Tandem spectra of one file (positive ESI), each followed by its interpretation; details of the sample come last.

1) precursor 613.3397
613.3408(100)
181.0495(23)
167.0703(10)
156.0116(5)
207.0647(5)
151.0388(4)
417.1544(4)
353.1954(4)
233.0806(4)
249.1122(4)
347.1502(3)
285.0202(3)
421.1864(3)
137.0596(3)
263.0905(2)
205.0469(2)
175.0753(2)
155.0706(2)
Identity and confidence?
[M+Na]+ of C26H54O14: HO-PEG13-OH, OCCOCCOCCOCCOCCOCCOCCOCCOCCOCCOCCOCCOCCO. Likely class: Organooxygen compounds. This ion alone may not settle the call. Confidence 0.91. Eluted at 128 s.
Assigned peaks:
  137.0596 = C8H9O2+
  151.0388 = C8H7O3+
  155.0706 = C8H11O3+
  167.0703 = C9H11O3+
  175.0753 = C11H11O2+
  181.0495 = C9H9O4+
  207.0647 = C11H11O4+
  233.0806 = C13H13O4+
  249.1122 = C14H17O4+
  613.3408 = C26H54NaO14+ precursor

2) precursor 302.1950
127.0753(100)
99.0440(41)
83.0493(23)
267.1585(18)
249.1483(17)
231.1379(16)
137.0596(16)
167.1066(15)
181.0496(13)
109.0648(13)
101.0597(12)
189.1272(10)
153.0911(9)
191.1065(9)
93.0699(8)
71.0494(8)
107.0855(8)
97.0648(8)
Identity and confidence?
C15H28NO5+; most likely C15H24O5 as [M+NH4]+. No structure assigned. Confidence 0.97. Eluted at 129 s.
Ranked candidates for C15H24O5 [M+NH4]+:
  14-hydroxypentadecane-2,5,8,11-tetrone, CC(=O)CCC(=O)CCC(=O)CCC(=O)CCC(C)O (0.15)
  other (0.85)
Assigned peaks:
  71.0494 = C4H7O+
  83.0493 = C5H7O+
  93.0699 = C7H9+
  97.0648 = C6H9O+
  99.0440 = C5H7O2+
  101.0597 = C5H9O2+
  107.0855 = C8H11+ (C7H17NO5 lost)
  109.0648 = C7H9O+ (C8H19NO4 lost)
  127.0753 = C7H11O2+ (C8H17NO3 lost)
  137.0596 = C8H9O2+ (C7H19NO3 lost)
  153.0911 = C9H13O2+ (C6H15NO3 lost)
  167.1066 = C10H15O2+ (C5H13NO3 lost)
  189.1272 = C13H17O+ (C2H11NO4 lost)
  191.1065 = C12H15O2+ (C3H13NO3 lost)
  231.1379 = C15H19O2+ (H9NO3 lost)
  249.1483 = C15H21O3+ (2 H2O + NH3 lost)
  267.1585 = C15H23O4+ (H2O + NH3 lost)

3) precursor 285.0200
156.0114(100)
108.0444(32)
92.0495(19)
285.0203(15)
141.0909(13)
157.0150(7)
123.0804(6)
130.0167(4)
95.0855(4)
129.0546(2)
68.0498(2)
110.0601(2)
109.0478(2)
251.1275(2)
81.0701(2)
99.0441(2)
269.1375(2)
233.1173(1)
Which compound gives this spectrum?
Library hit: Sulfachloropyridazine; C10H9ClN4O2S; [M+H]+; c1(Cl)ccc(NS(=O)(=O)c2ccc(N)cc2)nn1. Could also be Sulfaclozine (Nc1ccc(S(=O)(=O)Nc2cncc(Cl)n2)cc1). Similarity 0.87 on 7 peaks. Eluted at 129 s.
Assigned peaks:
  68.0498 = C4H6N+
  92.0495 = C6H6N+ (C4H4ClN3O2S lost)
  108.0444 = C6H6NO+ (C4H4ClN3OS lost)
  110.0601 = C6H8NO+ (C4H2ClN3OS lost)
  130.0167 = C4H5ClN3+ (C6H5NO2S lost)
  156.0114 = C6H6NO2S+ (C4H4ClN3 lost)
  285.0203 = C10H10ClN4O2S+ precursor

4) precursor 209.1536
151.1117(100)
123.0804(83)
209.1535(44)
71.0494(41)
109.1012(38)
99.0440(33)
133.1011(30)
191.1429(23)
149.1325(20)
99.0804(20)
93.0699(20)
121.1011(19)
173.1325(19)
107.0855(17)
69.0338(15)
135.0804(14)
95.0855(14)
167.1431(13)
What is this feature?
Ion formula C13H21O2+; adduct and structure open. Confidence 1.00. Eluted at 130 s.
Assigned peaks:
  69.0338 = C4H5O+ (C9H16O lost)
  71.0494 = C4H7O+ (C9H14O lost)
  93.0699 = C7H9+ (C6H12O2 lost)
  95.0855 = C7H11+ (C6H10O2 lost)
  99.0440 = C5H7O2+ (C8H14 lost)
  99.0804 = C6H11O+ (C7H10O lost)
  107.0855 = C8H11+ (C5H10O2 lost)
  109.1012 = C8H13+ (C5H8O2 lost)
  149.1325 = C11H17+ (C2H4O2 lost)
  151.1117 = C10H15O+ (C3H6O lost)
  167.1431 = C11H19O+ (C2H2O lost)
  173.1325 = C13H17+ (2 H2O lost)
  191.1429 = C13H19O+ (H2O lost)
  209.1535 = C13H21O2+ precursor

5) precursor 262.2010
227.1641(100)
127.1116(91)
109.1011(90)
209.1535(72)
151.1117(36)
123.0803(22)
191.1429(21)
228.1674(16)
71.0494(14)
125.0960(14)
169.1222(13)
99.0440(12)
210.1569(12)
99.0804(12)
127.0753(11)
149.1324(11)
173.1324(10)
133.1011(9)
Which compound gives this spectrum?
C13H28NO4+; most likely C13H24O4 as [M+NH4]+. No structure assigned. Confidence 0.99. Eluted at 130 s.
Ranked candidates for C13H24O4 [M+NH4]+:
  CC(=O)CCC(O)C1(C)CCC(C(C)(C)O)O1 (0.11)
  other (0.89)
Assigned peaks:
  71.0494 = C4H7O+ (C9H21NO3 lost)
  99.0440 = C5H7O2+ (C8H21NO2 lost)
  99.0804 = C6H11O+ (C7H17NO3 lost)
  109.1011 = C8H13+ (C5H15NO4 lost)
  127.0753 = C7H11O2+ (C6H17NO2 lost)
  127.1116 = C8H15O+ (C5H13NO3 lost)
  149.1324 = C11H17+ (C2H11NO4 lost)
  151.1117 = C10H15O+ (C3H13NO3 lost)
  169.1222 = C10H17O2+ (C3H11NO2 lost)
  173.1324 = C13H17+ (H11NO4 lost)
  191.1429 = C13H19O+ (H9NO3 lost)
  209.1535 = C13H21O2+ (2 H2O + NH3 lost)
  227.1641 = C13H23O3+ (H2O + NH3 lost)

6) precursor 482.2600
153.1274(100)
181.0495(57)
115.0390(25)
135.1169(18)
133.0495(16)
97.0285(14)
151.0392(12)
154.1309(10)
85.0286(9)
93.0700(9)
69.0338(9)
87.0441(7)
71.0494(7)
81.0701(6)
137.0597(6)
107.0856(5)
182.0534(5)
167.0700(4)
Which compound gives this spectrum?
C21H40NO11+; most likely C21H36O11 as [M+NH4]+. No structure assigned. Confidence 0.97. Eluted at 131 s.
Ranked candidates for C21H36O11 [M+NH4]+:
  C=CC1(C)CCC(C(C)(C)OC2OC(COC3OCC(O)(CO)C3O)C(O)C(O)C2O)O1 (0.13)
  CC1(C)C2CCC(O)(COC3OC(COC4OCC(O)(CO)C4O)C(O)C(O)C3O)C1C2 (0.04)
  CC1(C)OC2(C)CCC1CC2OC1OC(COC2OCC(O)(CO)C2O)C(O)C(O)C1O (0.04)
  Linalool oxide D 3-[apiosyl-(1->6)-glucoside], C=CC1(C)CCC(OC2OC(COC3OCC(O)(CO)C3O)C(O)C(O)C2O)C(C)(C)O1 (0.04)
  other (0.75)
Assigned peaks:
  69.0338 = C4H5O+
  71.0494 = C4H7O+
  81.0701 = C6H9+
  85.0286 = C4H5O2+
  87.0441 = C4H7O2+
  93.0700 = C7H9+
  97.0285 = C5H5O2+
  107.0856 = C8H11+
  115.0390 = C5H7O3+
  133.0495 = C5H9O4+
  135.1169 = C10H15+
  137.0597 = C8H9O2+
  151.0392 = C8H7O3+
  153.1274 = C10H17O+
  167.0700 = C9H11O3+
  181.0495 = C9H9O4+

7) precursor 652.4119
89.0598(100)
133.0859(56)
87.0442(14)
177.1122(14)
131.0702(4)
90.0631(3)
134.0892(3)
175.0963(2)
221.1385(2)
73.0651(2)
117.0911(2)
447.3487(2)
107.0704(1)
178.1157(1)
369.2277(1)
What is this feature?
C28H58O15, [M+NH4]+: HO-PEG14-OH or an isomer (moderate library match). OCCOCCOCCOCCOCCOCCOCCOCCOCCOCCOCCOCCOCCOCCO. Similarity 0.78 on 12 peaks. Eluted at 131 s.
Assigned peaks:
  73.0651 = C4H9O+
  87.0442 = C4H7O2+
  89.0598 = C4H9O2+
  117.0911 = C6H13O2+
  131.0702 = C6H11O3+
  175.0963 = C8H15O4+
  177.1122 = C8H17O4+
  221.1385 = C10H21O5+

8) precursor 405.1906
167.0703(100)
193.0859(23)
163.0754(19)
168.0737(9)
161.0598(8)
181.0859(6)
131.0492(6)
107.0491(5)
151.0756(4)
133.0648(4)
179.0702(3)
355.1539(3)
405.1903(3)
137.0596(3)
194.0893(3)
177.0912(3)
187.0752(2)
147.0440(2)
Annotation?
Ion formula C22H29O7+; adduct and structure open. Confidence 1.00. Eluted at 132 s.
Assigned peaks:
  107.0491 = C7H7O+
  131.0492 = C9H7O+
  151.0756 = C9H11O2+
  161.0598 = C10H9O2+
  163.0754 = C10H11O2+
  167.0703 = C9H11O3+
  181.0859 = C10H13O3+
  193.0859 = C11H13O3+
  405.1903 = C22H29O7+ precursor

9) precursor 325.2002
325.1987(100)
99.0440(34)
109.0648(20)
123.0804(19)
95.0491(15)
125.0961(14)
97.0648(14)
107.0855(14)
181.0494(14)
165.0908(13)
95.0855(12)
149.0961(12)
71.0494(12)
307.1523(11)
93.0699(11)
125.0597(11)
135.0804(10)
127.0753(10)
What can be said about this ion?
Ion formula C18H29O5+; adduct and structure open. Confidence 0.92. Eluted at 133 s.
Assigned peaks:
  71.0494 = C4H7O+
  93.0699 = C7H9+
  95.0491 = C6H7O+
  95.0855 = C7H11+
  97.0648 = C6H9O+
  99.0440 = C5H7O2+
  107.0855 = C8H11+
  109.0648 = C7H9O+
  125.0597 = C7H9O2+
  127.0753 = C7H11O2+ (C11H18O3 lost)
  165.0908 = C10H13O2+ (C8H16O3 lost)
  181.0494 = C9H9O4+ (C9H20O lost)
  325.1987 = C18H29O5+ precursor

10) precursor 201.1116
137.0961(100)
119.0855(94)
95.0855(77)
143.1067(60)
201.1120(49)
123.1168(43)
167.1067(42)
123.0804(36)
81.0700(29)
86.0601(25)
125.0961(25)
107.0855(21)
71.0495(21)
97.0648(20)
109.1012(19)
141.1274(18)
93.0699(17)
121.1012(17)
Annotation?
Ion formula C10H17O4+; adduct and structure open. Confidence 0.98. Eluted at 134 s.
Assigned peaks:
  71.0495 = C4H7O+ (C6H10O3 lost)
  81.0700 = C6H9+ (C4H8O4 lost)
  93.0699 = C7H9+ (C3H8O4 lost)
  95.0855 = C7H11+ (C3H6O4 lost)
  97.0648 = C6H9O+ (C4H8O3 lost)
  107.0855 = C8H11+ (C2H6O4 lost)
  109.1012 = C8H13+ (C2H4O4 lost)
  119.0855 = C9H11+ (CH6O4 lost)
  123.1168 = C9H15+ (CH2O4 lost)
  137.0961 = C9H13O+ (CH2O2 + H2O lost)
  143.1067 = C8H15O2+ (C2H2O2 lost)
  201.1120 = C10H17O4+ precursor

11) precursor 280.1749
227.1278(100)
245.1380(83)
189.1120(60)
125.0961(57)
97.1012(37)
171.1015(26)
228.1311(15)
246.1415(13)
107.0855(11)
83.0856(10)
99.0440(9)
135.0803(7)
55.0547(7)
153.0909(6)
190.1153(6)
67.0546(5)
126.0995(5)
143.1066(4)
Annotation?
C12H26NO6+; most likely C12H22O6 as [M+NH4]+. No structure assigned. Confidence 1.00. Eluted at 134 s.
Assigned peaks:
  55.0547 = C4H7+
  67.0546 = C5H7+
  83.0856 = C6H11+ (C6H15NO6 lost)
  97.1012 = C7H13+ (C5H13NO6 lost)
  99.0440 = C5H7O2+ (C7H19NO4 lost)
  107.0855 = C8H11+ (C4H15NO6 lost)
  143.1066 = C8H15O2+ (C4H11NO4 lost)
  153.0909 = C9H13O2+ (C3H13NO4 lost)
  171.1015 = C9H15O3+ (C3H11NO3 lost)
  189.1120 = C9H17O4+ (C3H9NO2 lost)
  227.1278 = C12H19O4+ (2 H2O + NH3 lost)
  245.1380 = C12H21O5+ (H2O + NH3 lost)

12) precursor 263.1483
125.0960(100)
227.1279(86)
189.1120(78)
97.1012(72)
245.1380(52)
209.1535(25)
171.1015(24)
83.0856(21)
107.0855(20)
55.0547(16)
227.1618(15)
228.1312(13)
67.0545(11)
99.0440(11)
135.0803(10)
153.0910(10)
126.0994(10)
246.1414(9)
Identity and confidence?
Tentative: MG 9:1;O2 (C12H22O6, [M+H]+). Eluted at 134 s.
Assigned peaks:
  55.0547 = C4H7+
  67.0545 = C5H7+ (C7H16O6 lost)
  83.0856 = C6H11+ (C6H12O6 lost)
  97.1012 = C7H13+ (C5H10O6 lost)
  107.0855 = C8H11+ (C4H12O6 lost)
  153.0910 = C9H13O2+ (C3H10O4 lost)
  171.1015 = C9H15O3+ (C3H8O3 lost)
  189.1120 = C9H17O4+ (C3H6O2 lost)
  227.1279 = C12H19O4+ (2 H2O lost)
  245.1380 = C12H21O5+ (H2O lost)

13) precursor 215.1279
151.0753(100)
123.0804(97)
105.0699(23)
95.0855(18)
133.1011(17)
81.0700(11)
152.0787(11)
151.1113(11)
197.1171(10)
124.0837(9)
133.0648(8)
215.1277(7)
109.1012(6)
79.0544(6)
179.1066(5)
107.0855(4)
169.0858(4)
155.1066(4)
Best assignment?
Ion formula C11H19O4+; adduct and structure open. Confidence 1.00. Eluted at 135 s.
Assigned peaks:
  79.0544 = C6H7+ (C5H12O4 lost)
  81.0700 = C6H9+ (C5H10O4 lost)
  95.0855 = C7H11+ (C4H8O4 lost)
  105.0699 = C8H9+ (C3H10O4 lost)
  107.0855 = C8H11+ (C3H8O4 lost)
  109.1012 = C8H13+ (C3H6O4 lost)
  133.0648 = C9H9O+ (C2H10O3 lost)
  151.0753 = C9H11O2+ (C2H8O2 lost)
  151.1113 = C10H15O+ (CH2O2 + H2O lost)
  169.0858 = C9H13O3+ (C2H6O lost)
  179.1066 = C11H15O2+ (2 H2O lost)
  197.1171 = C11H17O3+ (H2O lost)
  215.1277 = C11H19O4+ precursor

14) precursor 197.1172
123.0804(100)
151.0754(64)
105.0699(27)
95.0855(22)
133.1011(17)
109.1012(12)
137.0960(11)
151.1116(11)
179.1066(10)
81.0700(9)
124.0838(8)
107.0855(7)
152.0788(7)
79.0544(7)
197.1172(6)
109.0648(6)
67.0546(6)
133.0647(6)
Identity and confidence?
Ion formula C11H17O3+; adduct and structure open. Confidence 1.00. Eluted at 136 s.
Assigned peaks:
  67.0546 = C5H7+ (C6H10O3 lost)
  79.0544 = C6H7+ (C5H10O3 lost)
  81.0700 = C6H9+ (C5H8O3 lost)
  95.0855 = C7H11+ (C4H6O3 lost)
  105.0699 = C8H9+ (C3H8O3 lost)
  107.0855 = C8H11+ (C3H6O3 lost)
  109.0648 = C7H9O+ (C4H8O2 lost)
  109.1012 = C8H13+ (C3H4O3 lost)
  133.0647 = C9H9O+ (C2H8O2 lost)
  137.0960 = C9H13O+ (C2H4O2 lost)
  151.0754 = C9H11O2+ (C2H6O lost)
  151.1116 = C10H15O+ (CH2O2 lost)
  179.1066 = C11H15O2+ (H2O lost)
  197.1172 = C11H17O3+ precursor

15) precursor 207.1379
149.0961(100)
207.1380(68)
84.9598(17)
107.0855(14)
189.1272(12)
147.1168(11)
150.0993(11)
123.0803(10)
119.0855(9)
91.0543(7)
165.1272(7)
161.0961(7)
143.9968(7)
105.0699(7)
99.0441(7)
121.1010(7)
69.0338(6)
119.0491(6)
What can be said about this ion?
Ion formula C13H19O2+; adduct and structure open. Confidence 1.00. Eluted at 137 s.
Assigned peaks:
  69.0338 = C4H5O+ (C9H14O lost)
  91.0543 = C7H7+ (C6H12O2 lost)
  99.0441 = C5H7O2+ (C8H12 lost)
  105.0699 = C8H9+ (C5H10O2 lost)
  107.0855 = C8H11+ (C5H8O2 lost)
  119.0491 = C8H7O+ (C5H12O lost)
  119.0855 = C9H11+ (C4H8O2 lost)
  147.1168 = C11H15+ (C2H4O2 lost)
  161.0961 = C11H13O+ (C2H6O lost)
  165.1272 = C11H17O+ (C2H2O lost)
  189.1272 = C13H17O+ (H2O lost)
  207.1380 = C13H19O2+ precursor

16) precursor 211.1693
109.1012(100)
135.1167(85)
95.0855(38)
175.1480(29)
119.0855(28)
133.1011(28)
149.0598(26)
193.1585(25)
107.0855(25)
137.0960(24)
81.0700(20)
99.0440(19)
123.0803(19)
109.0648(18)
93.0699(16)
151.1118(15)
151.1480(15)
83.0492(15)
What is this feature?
Ion formula C13H23O2+; adduct and structure open. Confidence 1.00. Eluted at 138 s.
Assigned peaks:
  81.0700 = C6H9+ (C7H14O2 lost)
  83.0492 = C5H7O+ (C8H16O lost)
  93.0699 = C7H9+ (C6H14O2 lost)
  95.0855 = C7H11+ (C6H12O2 lost)
  99.0440 = C5H7O2+ (C8H16 lost)
  107.0855 = C8H11+ (C5H12O2 lost)
  109.0648 = C7H9O+ (C6H14O lost)
  109.1012 = C8H13+ (C5H10O2 lost)
  135.1167 = C10H15+ (C3H8O2 lost)
  137.0960 = C9H13O+ (C4H10O lost)
  151.1118 = C10H15O+ (C3H8O lost)
  151.1480 = C11H19+ (C2H4O2 lost)
  175.1480 = C13H19+ (2 H2O lost)
  193.1585 = C13H21O+ (H2O lost)

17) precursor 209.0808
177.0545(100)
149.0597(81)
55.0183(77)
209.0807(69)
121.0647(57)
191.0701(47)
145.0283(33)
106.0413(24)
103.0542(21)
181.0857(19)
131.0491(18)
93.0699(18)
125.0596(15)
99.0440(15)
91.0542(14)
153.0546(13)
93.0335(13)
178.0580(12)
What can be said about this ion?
C11H12O4, [M+H]+: Sinapaldehyde or an isomer (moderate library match). COc1cc(C=CC=O)cc(OC)c1O. Eluted at 138 s.
Assigned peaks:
  55.0183 = C3H3O+ (C8H10O3 lost)
  91.0542 = C7H7+ (C4H6O4 lost)
  93.0699 = C7H9+ (C4H4O4 lost)
  103.0542 = C8H7+ (C3H6O4 lost)
  121.0647 = C8H9O+ (C3H4O3 lost)
  131.0491 = C9H7O+ (C2H6O3 lost)
  145.0283 = C9H5O2+ (C2H8O2 lost)
  149.0597 = C9H9O2+ (C2H4O2 lost)
  153.0546 = C8H9O3+ (C3H4O lost)
  177.0545 = C10H9O3+ (CH4O lost)
  191.0701 = C11H11O3+ (H2O lost)
  209.0807 = C11H13O4+ precursor

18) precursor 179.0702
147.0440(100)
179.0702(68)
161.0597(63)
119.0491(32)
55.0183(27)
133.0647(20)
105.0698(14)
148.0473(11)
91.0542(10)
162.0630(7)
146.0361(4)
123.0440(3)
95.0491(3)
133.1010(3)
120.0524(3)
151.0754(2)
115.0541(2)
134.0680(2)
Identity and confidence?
[M+H]+, C10H10O3, COc1cc(C=CC=O)ccc1O, Coniferyl aldehyde [level 2]. Eluted at 139 s.
Assigned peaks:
  55.0183 = C3H3O+ (C7H8O2 lost)
  91.0542 = C7H7+ benzyl/tropylium
  95.0491 = C6H7O+ (C4H4O2 lost)
  105.0698 = C8H9+ (C2H2O3 lost)
  115.0541 = C9H7+ (CH2O2 + H2O lost)
  119.0491 = C8H7O+ (C2H4O2 lost)
  123.0440 = C7H7O2+ from *c1ccc(O)c(OC)c1
  133.0647 = C9H9O+ (CH2O2 lost)
  147.0440 = C9H7O2+ coumaroyl acylium
  151.0754 = C9H11O2+ (CO lost)
  161.0597 = C10H9O2+ (H2O lost)
  179.0702 = C10H11O3+ precursor

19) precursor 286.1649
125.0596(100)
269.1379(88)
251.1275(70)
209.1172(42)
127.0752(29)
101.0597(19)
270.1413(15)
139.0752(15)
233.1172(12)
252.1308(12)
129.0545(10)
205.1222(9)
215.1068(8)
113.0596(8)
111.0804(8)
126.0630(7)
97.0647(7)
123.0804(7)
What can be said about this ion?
C14H24NO5+; most likely C14H20O5 as [M+NH4]+. No structure assigned. Confidence 0.98. Eluted at 139 s.
Ranked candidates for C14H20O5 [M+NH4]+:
  CC1(C2CCC(C3(C)CCC(=O)O3)O2)CCC(=O)O1 (0.47)
  other (0.53)
Assigned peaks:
  97.0647 = C6H9O+ (C8H15NO4 lost)
  101.0597 = C5H9O2+ (C9H15NO3 lost)
  111.0804 = C7H11O+ (C7H13NO4 lost)
  113.0596 = C6H9O2+ (C8H15NO3 lost)
  125.0596 = C7H9O2+ (C7H15NO3 lost)
  127.0752 = C7H11O2+ (C7H13NO3 lost)
  129.0545 = C6H9O3+ (C8H15NO2 lost)
  139.0752 = C8H11O2+ (C6H13NO3 lost)
  205.1222 = C13H17O2+ (CH7NO3 lost)
  209.1172 = C12H17O3+ (C2H7NO2 lost)
  215.1068 = C14H15O2+ (H9NO3 lost)
  233.1172 = C14H17O3+ (2 H2O + NH3 lost)
  251.1275 = C14H19O4+ (H2O + NH3 lost)
  269.1379 = C14H21O5+ (NH3 lost)

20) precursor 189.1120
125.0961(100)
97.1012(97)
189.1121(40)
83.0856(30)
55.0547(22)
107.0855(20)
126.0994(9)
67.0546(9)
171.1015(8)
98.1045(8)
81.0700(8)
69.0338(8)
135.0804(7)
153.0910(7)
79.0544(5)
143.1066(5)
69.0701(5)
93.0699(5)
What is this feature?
Putatively Azelaic acid (C9H16O4, [M+H]+): O=C(O)CCCCCCCC(=O)O Lipid shorthand: FA 9:1;O2. Eluted at 141 s.
Assigned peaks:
  55.0547 = C4H7+ (C5H10O4 lost)
  67.0546 = C5H7+ (C4H10O4 lost)
  69.0338 = C4H5O+ (C5H12O3 lost)
  69.0701 = C5H9+ (C4H8O4 lost)
  79.0544 = C6H7+ (C3H10O4 lost)
  81.0700 = C6H9+ (C3H8O4 lost)
  83.0856 = C6H11+ (C3H6O4 lost)
  93.0699 = C7H9+ (C2H8O4 lost)
  97.1012 = C7H13+ (C2H4O4 lost)
  107.0855 = C8H11+ (CH6O4 lost)
  143.1066 = C8H15O2+ (CH2O2 lost)
  153.0910 = C9H13O2+ (2 H2O lost)
  171.1015 = C9H15O3+ (H2O lost)
  189.1121 = C9H17O4+ precursor

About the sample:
Organism: Homo sapiens
Instrument: Q Exactive
Sample: time: day 4; extract: ethanol-water (9:1); method: C18 reverse phase, positive ESI, Q Exactive; material: arm skin swab
